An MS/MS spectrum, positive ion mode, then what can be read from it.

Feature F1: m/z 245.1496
79.054: 9 C6H7+
81.070: 6 C6H9+
93.070: 19 C7H9+
100.076: 21 C5H10NO+
107.086: 14 C8H11+
109.065: 9 C7H9O+
109.101: 6 C8H13+
124.112: 21 C8H14N+
125.096: 7 C8H13O+
127.075: 6 C7H11O2+
134.097: 12 C9H12N+
135.080: 53 C9H11O+
152.107: 51 C9H14NO+ (loss of C2H7NO3)
153.091: 9 C9H13O2+ (loss of C2H8N2O2)
167.106: 5 C10H15O2+ (loss of CH6N2O2)
170.118: 98 C9H16NO2+ (loss of C2H5NO2)
178.086: 8 C10H12NO2+ (loss of CH9NO2)
195.113: 20 C10H15N2O2+ (loss of CH6O2)
202.144: 9 C10H20NO3+ (loss of HNCO)
213.123: 100 C10H17N2O3+ (loss of CH4O)
227.143: 6
245.151: 83 C11H21N2O4+ (precursor)
Call: Ion C11H21N2O4+, likely [M+H]+ of C11H20N2O4; structure open. Elutes at 242 s.

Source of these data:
Source given for the study: environmental samples
Instrument: Q Exactive
Study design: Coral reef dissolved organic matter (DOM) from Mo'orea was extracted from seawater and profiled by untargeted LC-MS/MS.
Method: Q Exactive LC-MS/MS, PPL extract
Material: seawater DOM (PPL extract)
Setting: coral reef, Mo'orea
Data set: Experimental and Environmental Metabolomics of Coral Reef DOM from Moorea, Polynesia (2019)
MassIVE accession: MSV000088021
